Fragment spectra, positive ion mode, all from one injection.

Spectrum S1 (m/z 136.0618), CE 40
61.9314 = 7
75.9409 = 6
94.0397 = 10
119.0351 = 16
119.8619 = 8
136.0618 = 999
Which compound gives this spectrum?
Ion formula C5H6N5+; adduct and structure open. Confidence 1.00. RT = 3.1 min.
Assigned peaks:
  94.0397 = C4H4N3+ (CH2N2 lost)
  119.0351 = C5H3N4+ (NH3 lost)
  136.0618 = C5H6N5+ precursor

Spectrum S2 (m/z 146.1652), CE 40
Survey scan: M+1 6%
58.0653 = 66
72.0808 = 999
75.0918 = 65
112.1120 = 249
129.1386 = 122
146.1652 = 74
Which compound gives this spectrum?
[M+H]+, C7H19N3, NCCCCNCCCN, spermidine [level 2]. RT = 3.2 min.
Assigned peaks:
  58.0653 = C3H8N+ (C4H12N2 lost)
  72.0808 = C4H10N+ from *CCCCN
  75.0918 = C3H11N2+ (C4H9N lost)
  129.1386 = C7H17N2+ (NH3 lost)
  146.1652 = C7H20N3+ precursor

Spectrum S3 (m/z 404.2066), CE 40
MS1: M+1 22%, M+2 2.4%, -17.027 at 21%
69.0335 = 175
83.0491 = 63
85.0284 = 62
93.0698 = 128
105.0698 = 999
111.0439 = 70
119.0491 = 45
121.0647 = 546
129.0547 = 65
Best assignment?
C22H30NO6+; most likely C22H26O6 as [M+NH4]+. No structure assigned. Confidence 0.98. RT = 3.2 min.
Structure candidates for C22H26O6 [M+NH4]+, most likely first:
  Cc1ccc(C2OC3COC(c4ccc(C)cc4)OC3C(C(O)CO)O2)cc1 (0.47)
  Cc1ccc(C2OCC(C(O)C(O)C3COC(c4ccc(C)cc4)O3)O2)cc1 (0.09)
  Cc1ccccc1C1OC2COC(c3ccccc3C)OC2C(C(O)CO)O1 (0.04)
  Cc1ccc(C2OCC(C3OC(c4ccc(C)cc4)OC3C(O)CO)O2)cc1 (0.03)
  not listed (0.37)
Assigned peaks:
  69.0335 = C4H5O+
  83.0491 = C5H7O+
  85.0284 = C4H5O2+
  93.0698 = C7H9+
  105.0698 = C8H9+
  111.0439 = C6H7O2+
  119.0491 = C8H7O+
  121.0647 = C8H9O+
  129.0547 = C6H9O3+

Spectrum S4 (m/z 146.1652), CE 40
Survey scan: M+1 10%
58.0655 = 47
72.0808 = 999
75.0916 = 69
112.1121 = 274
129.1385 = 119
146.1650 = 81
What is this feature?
[M+H]+ of spermidine (C7H19N3); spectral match. C(N)CCCNCCCN. RT = 3.4 min.
Assigned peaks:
  58.0655 = C3H8N+ (C4H12N2 lost)
  72.0808 = C4H10N+ from *CCCCN
  75.0916 = C3H11N2+ (C4H9N lost)
  129.1385 = C7H17N2+ (NH3 lost)
  146.1650 = C7H20N3+ precursor

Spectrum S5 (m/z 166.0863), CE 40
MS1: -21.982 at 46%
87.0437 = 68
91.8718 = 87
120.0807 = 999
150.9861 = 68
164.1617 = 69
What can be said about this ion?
C9H12NO2+; most likely C9H11NO2 as [M+H]+. No structure assigned. Confidence 0.93. RT = 3.5 min.
Structure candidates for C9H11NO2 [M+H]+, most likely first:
  Atrolactamide, CC(O)(C(N)=O)c1ccccc1 (0.36)
  not listed (0.64)
Assigned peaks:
  87.0437 = C4H7O2+ (C5H5N lost)
  120.0807 = C8H10N+ (CH2O2 lost)

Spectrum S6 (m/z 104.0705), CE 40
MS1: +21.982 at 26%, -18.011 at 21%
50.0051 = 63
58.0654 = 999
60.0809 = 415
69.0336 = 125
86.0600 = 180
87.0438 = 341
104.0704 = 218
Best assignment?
C4H10NO2+; most likely C4H9NO2 as [M+H]+. No structure assigned. Confidence 0.88. RT = 3.5 min.
Assigned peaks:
  58.0654 = C3H8N+ (CH2O2 lost)
  60.0809 = C3H10N+ (CO2 lost)
  69.0336 = C4H5O+ (H2O + NH3 lost)
  86.0600 = C4H8NO+ (H2O lost)
  87.0438 = C4H7O2+ (NH3 lost)
  104.0704 = C4H10NO2+ precursor

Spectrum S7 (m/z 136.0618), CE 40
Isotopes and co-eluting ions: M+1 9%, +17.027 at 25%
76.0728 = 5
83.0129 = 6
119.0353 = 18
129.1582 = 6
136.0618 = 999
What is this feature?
Ion formula C5H6N5+; adduct and structure open. Confidence 1.00. RT = 3.5 min.
Assigned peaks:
  119.0353 = C5H3N4+ (NH3 lost)
  136.0618 = C5H6N5+ precursor

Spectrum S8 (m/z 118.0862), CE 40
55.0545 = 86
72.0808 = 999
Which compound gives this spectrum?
Ion formula C5H12NO2+; adduct and structure open. Likely class: Carboxylic acids and derivatives. Confidence 1.00. RT = 3.5 min.
Assigned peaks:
  55.0545 = C4H7+ (CH5NO2 lost)
  72.0808 = C4H10N+ (CH2O2 lost)

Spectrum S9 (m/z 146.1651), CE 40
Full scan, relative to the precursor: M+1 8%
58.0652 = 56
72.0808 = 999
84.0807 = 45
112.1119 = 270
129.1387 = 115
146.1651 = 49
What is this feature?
Neutral formula C7H19N3 ([M+H]+); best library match spermidine, SMILES NCCCCNCCCN. RT = 3.6 min.
Assigned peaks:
  58.0652 = C3H8N+ (C4H12N2 lost)
  72.0808 = C4H10N+ from *CCCCN
  129.1387 = C7H17N2+ (NH3 lost)
  146.1651 = C7H20N3+ precursor

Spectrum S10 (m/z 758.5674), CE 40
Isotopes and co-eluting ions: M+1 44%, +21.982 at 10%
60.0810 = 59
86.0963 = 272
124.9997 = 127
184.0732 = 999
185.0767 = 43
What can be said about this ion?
[M+H]+ of PC 34:2, C42H80NO8P (rule-based lipid annotation). RT = 3.6 min.
Assigned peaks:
  60.0810 = C3H10N+
  86.0963 = C5H12N+
  124.9997 = C2H6O4P+
  184.0732 = C5H15NO4P+

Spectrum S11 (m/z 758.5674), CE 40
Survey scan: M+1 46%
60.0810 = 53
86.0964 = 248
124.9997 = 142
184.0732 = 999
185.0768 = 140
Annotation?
phosphatidylcholine; PC 34:2; C42H80NO8P; [M+H]+. RT = 3.6 min.
Assigned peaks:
  60.0810 = C3H10N+
  86.0964 = C5H12N+
  124.9997 = C2H6O4P+
  184.0732 = C5H15NO4P+

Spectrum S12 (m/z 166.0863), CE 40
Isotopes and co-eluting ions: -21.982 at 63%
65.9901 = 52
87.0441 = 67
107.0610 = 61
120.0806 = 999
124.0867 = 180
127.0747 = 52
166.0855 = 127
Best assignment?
C9H12NO2+; most likely C9H11NO2 as [M+H]+. No structure assigned. Confidence 0.97. RT = 3.7 min.
Assigned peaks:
  87.0441 = C4H7O2+ (C5H5N lost)
  120.0806 = C8H10N+ (CH2O2 lost)
  127.0747 = C7H11O2+ (C2HN lost)
  166.0855 = C9H12NO2+ precursor

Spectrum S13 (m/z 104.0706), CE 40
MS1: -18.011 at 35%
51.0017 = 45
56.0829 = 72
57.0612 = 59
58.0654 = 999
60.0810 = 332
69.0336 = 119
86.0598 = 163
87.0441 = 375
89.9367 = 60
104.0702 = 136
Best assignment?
C4H10NO2+; most likely C4H9NO2 as [M+H]+. No structure assigned. Confidence 0.87. RT = 3.7 min.
Assigned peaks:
  58.0654 = C3H8N+ (CH2O2 lost)
  60.0810 = C3H10N+ (CO2 lost)
  69.0336 = C4H5O+ (H2O + NH3 lost)
  86.0598 = C4H8NO+ (H2O lost)
  87.0441 = C4H7O2+ (NH3 lost)
  104.0702 = C4H10NO2+ precursor

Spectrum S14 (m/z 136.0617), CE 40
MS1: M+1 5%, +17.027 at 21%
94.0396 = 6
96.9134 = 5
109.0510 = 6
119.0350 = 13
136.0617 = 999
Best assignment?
Ion formula C5H6N5+; adduct and structure open. Confidence 1.00. RT = 3.7 min.
Assigned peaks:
  94.0396 = C4H4N3+ (CH2N2 lost)
  109.0510 = C4H5N4+ (HCN lost)
  119.0350 = C5H3N4+ (NH3 lost)
  136.0617 = C5H6N5+ precursor

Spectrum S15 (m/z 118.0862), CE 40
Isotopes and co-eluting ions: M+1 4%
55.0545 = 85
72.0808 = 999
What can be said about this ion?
Ion formula C5H12NO2+; adduct and structure open. Likely class: Carboxylic acids and derivatives. Confidence 1.00. RT = 3.8 min.
Assigned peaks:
  55.0545 = C4H7+ (CH5NO2 lost)
  72.0808 = C4H10N+ (CH2O2 lost)

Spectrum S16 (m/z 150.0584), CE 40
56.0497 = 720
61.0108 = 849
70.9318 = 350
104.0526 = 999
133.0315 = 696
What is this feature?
Not annotated. RT = 3.8 min

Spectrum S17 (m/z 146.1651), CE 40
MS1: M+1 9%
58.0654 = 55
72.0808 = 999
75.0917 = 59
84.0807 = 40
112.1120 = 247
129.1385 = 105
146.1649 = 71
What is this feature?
C7H19N3, seen as [M+H]+. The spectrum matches spermidine, NCCCCNCCCN (MSI level 2). Regioisomers cannot be ruled out by MS2. RT = 3.8 min.
Assigned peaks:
  58.0654 = C3H8N+ (C4H12N2 lost)
  72.0808 = C4H10N+ from *CCCCN
  75.0917 = C3H11N2+ (C4H9N lost)
  129.1385 = C7H17N2+ (NH3 lost)
  146.1649 = C7H20N3+ precursor

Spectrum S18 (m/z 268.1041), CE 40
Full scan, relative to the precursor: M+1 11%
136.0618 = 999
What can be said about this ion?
Ion formula C10H14N5O4+; adduct and structure open. Confidence 0.92. RT = 3.8 min.
Structure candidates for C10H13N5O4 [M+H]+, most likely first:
  2-(hydroxymethyl)-5-(2-imino-1H-purin-9-yl)oxolane-3,4-diol, N=c1nc2c(c[nH]1)ncn2C1OC(CO)C(O)C1O (0.14)
  Adenosine, Nc1ncnc2c1ncn2C1OC(CO)C(O)C1O (0.08)
  2-(6-aminopurin-9-yl)oxane-3,4,5-triol, Nc1ncnc2c1ncn2C1OCC(O)C(O)C1O (0.06)
  not listed (0.72)
Assigned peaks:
  136.0618 = C5H6N5+ (C5H8O4 lost)

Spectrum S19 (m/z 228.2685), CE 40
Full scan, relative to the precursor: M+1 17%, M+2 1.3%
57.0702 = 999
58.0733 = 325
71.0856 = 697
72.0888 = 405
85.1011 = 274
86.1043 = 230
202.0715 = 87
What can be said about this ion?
Ion formula C15H34N+; adduct and structure open. Likely class: Organonitrogen compounds. Confidence 1.00. RT = 3.9 min.
Assigned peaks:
  57.0702 = C4H9+ (C11H25N lost)
  71.0856 = C5H11+ (C10H23N lost)
  85.1011 = C6H13+ (C9H21N lost)

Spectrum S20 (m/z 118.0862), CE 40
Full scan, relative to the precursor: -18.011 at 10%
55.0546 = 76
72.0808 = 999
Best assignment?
Ion formula C5H12NO2+; adduct and structure open. Confidence 1.00. RT = 4.0 min.
Assigned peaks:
  55.0546 = C4H7+ (CH5NO2 lost)
  72.0808 = C4H10N+ (CH2O2 lost)

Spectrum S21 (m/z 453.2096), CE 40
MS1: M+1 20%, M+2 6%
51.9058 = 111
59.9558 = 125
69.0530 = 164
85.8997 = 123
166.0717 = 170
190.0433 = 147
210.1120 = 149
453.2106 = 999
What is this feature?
Unknown. RT = 4.0 min

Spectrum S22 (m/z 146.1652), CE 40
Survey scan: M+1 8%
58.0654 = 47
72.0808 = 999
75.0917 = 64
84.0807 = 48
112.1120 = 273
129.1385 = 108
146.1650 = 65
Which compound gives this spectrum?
Neutral formula C7H19N3 ([M+H]+); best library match spermidine, SMILES NCCCCNCCCN. RT = 4.0 min.
Assigned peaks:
  58.0654 = C3H8N+ (C4H12N2 lost)
  72.0808 = C4H10N+ from *CCCCN
  75.0917 = C3H11N2+ (C4H9N lost)
  129.1385 = C7H17N2+ (NH3 lost)
  146.1650 = C7H20N3+ precursor

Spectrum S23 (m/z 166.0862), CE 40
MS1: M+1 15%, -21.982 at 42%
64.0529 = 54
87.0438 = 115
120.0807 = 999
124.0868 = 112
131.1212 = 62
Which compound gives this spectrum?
C9H12NO2+; most likely C9H11NO2 as [M+H]+. No structure assigned. Confidence 0.95. RT = 4.1 min.
Structure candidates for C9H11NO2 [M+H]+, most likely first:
  Atrolactamide, CC(O)(C(N)=O)c1ccccc1 (0.18)
  not listed (0.82)
Assigned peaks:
  87.0438 = C4H7O2+ (C5H5N lost)
  120.0807 = C8H10N+ (CH2O2 lost)

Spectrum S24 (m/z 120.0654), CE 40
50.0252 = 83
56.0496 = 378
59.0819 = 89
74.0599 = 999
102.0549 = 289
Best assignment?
C4H10NO3+; most likely C4H9NO3 as [M+H]+. No structure assigned. Likely class: Carboxylic acids and derivatives. Confidence 0.99. RT = 4.2 min.
Structure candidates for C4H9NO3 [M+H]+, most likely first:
  threonine, CC(O)C(N)C(=O)O (0.16)
  not listed (0.84)
Assigned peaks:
  56.0496 = C3H6N+ (CH2O2 + H2O lost)
  74.0599 = C3H8NO+ (CH2O2 lost)
  102.0549 = C4H8NO2+ (H2O lost)

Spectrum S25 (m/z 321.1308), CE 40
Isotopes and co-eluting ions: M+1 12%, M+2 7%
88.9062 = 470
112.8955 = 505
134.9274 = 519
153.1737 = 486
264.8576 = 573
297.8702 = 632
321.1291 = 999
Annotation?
No confident match or formula. RT = 4.2 min

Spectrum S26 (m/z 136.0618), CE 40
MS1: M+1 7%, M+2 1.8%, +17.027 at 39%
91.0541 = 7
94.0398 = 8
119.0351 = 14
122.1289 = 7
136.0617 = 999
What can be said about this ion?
Ion formula C5H6N5+; adduct and structure open. Likely class: Imidazopyrimidines. Confidence 1.00. RT = 4.2 min.
Assigned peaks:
  94.0398 = C4H4N3+ (CH2N2 lost)
  119.0351 = C5H3N4+ (NH3 lost)
  136.0617 = C5H6N5+ precursor

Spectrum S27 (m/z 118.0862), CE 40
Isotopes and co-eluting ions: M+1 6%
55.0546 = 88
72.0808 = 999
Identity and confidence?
Ion formula C5H12NO2+; adduct and structure open. Confidence 1.00. RT = 4.2 min.
Assigned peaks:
  55.0546 = C4H7+ (CH5NO2 lost)
  72.0808 = C4H10N+ (CH2O2 lost)

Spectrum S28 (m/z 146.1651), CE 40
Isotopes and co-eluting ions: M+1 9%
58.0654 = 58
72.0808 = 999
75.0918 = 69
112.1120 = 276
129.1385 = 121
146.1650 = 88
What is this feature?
Putatively spermidine (C7H19N3, [M+H]+): NCCCCNCCCN. RT = 4.2 min.
Assigned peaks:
  58.0654 = C3H8N+ (C4H12N2 lost)
  72.0808 = C4H10N+ from *CCCCN
  75.0918 = C3H11N2+ (C4H9N lost)
  129.1385 = C7H17N2+ (NH3 lost)
  146.1650 = C7H20N3+ precursor

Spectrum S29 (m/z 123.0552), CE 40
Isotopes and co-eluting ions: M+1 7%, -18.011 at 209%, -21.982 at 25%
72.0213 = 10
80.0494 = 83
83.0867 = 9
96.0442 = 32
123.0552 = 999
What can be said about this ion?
C6H7N2O+; most likely C6H6N2O as [M+H]+. No structure assigned. Confidence 0.93. RT = 4.2 min.
Structure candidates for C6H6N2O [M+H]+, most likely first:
  Nicotinamide, NC(=O)c1cccnc1 (0.48)
  Isonicotinamide, NC(=O)c1ccncc1 (0.34)
  not listed (0.18)
Assigned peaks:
  80.0494 = C5H6N+ (HNCO lost)
  96.0442 = C5H6NO+ (HCN lost)
  123.0552 = C6H7N2O+ precursor

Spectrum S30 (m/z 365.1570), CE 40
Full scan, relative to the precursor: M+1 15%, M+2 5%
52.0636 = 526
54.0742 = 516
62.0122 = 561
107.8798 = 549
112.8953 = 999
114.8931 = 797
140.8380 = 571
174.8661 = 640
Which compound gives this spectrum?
No annotation. RT = 4.3 min

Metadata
Organism: Homo sapiens
Mass spectrometer: Thermo Q Exactive Plus Orbitrap
Run details: material: peripheral blood myeloid cells; clinical group: glioblastoma; chromatography: HILIC; Water''s Xbridge amide (100 x 3mm, 3.5 um); treatment: PBMC
Dataset: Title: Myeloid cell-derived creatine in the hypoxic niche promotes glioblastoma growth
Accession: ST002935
